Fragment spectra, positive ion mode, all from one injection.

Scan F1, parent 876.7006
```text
184.0737 5 C9H12O4+•,
296.0783 1,
337.2758 1 C21H37O3+,
339.2905 1 C21H39O3+,
531.4367 9,
547.3685 1,
548.3416 1,
548.5373 1,
555.4386 2 C36H59O4+,
557.4492 3,
557.4760 2,
577.5237 8 C40H67NO+•,
601.5186 2 C39H69O4+,
603.5294 5,
621.4871 13 C41H65O4+,
623.4960 1,
637.5123 2,
647.5013 3 C43H67O4+,
647.5214 1,
649.5269 1,
791.5620 2,
800.6220 4,
816.6505 3 C53H86NO5+ loss of C3H8O,
816.6684 1,
819.6454 1,
858.7164 6,
859.6765 5,
876.7047 100 C56H94NO6+ precursor
```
The ion is best explained as C56H94NO6+. Elutes at 571 s.

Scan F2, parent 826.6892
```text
184.0749 2,
184.0909 2,
264.2770 1,
269.2241 1,
287.2322 1,
311.2499 2,
339.2904 2 C21H39O3+,
481.4193 3,
503.4102 1 C32H55O4+,
505.4273 17 C32H57O4+,
507.4379 5,
522.5177 3 C38H66+•,
527.4149 3,
540.5287 1,
546.5404 1,
553.4312 2,
569.4493 3,
571.4691 2,
575.4962 1,
597.4821 3,
625.5172 13 C41H69O4+,
808.5897 5,
808.7569 3,
809.6677 2 C52H89O6+ loss of NH3,
809.7013 1,
809.7426 1,
824.0328 2,
826.6923 100 C52H92NO6+ precursor
```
Lipid: TG 49:6 (C52H88O6, [M+NH4]+). Elutes at 573 s.

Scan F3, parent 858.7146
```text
184.0732 6 C9H12O4+•,
195.0341 11,
313.2737 2 C19H37O3+,
367.2755 2,
430.3664 4,
523.4667 2,
545.4703 2,
547.4706 24 C35H63O4+,
549.4887 35 C35H65O4+,
552.4395 2,
559.4424 1,
571.4872 8,
575.5026 7 C37H67O4+,
577.5229 3,
585.4424 4 C36H59NO5+•,
587.4485 2,
599.5132 9,
601.5248 1,
763.5013 8,
775.5511 8,
793.5594 3,
799.5485 3,
828.6960 2,
841.6926 10 C53H93O7+ loss of NH3,
858.7201 100 C53H96NO7+ precursor
```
Composition C53H96NO7+; not identified further. Class: Glycerolipids. (p = 0.91). Elutes at 569 s.

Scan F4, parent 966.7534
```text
201.1639 1 C15H21+,
267.2104 1 C20H27+,
311.2361 1 C22H31O+,
337.2734 5 C21H37O3+,
621.4865 28 C41H65O4+,
645.4874 2 C43H65O4+,
647.5018 26 C43H67O4+,
669.4874 6 C45H65O4+,
949.7257 8 C63H97O6+ loss of NH3,
963.6785 2,
966.7528 100 C63H100NO6+ precursor
```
Lipid: TG 60:13 (C63H96O6, [M+NH4]+). Elutes at 579 s.

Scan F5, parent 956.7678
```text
133.1031 1,
201.1677 1,
311.2357 1,
313.2740 1 C19H37O3+,
337.2709 2,
339.2869 1,
597.4808 1,
599.4996 12,
609.4836 2,
610.5899 1,
611.5004 11,
611.5311 1 C40H69NO3+•,
623.5009 8 C41H67O4+,
623.5303 1,
625.5159 2,
635.5001 5,
637.5095 1 C41H67NO4+•,
645.4861 2 C43H65O4+,
647.5015 7 C43H67O4+,
649.5182 2 C43H69O4+,
683.4979 2,
762.5954 2,
874.6891 2 C56H92NO6+ loss of C6H10,
938.8353 1,
939.7407 6 C62H99O6+ loss of NH3,
944.7798 1,
953.7548 1,
956.7662 100 C62H102NO6+ precursor
```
[M+NH4]+ of TG 59:11, C62H98O6 (rule-based lipid annotation). Only the total of carbons and double bonds is known. Elutes at 595 s.

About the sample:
Sample origin: Homo sapiens
Method: QTOF positive mode
Material: plasma
Title: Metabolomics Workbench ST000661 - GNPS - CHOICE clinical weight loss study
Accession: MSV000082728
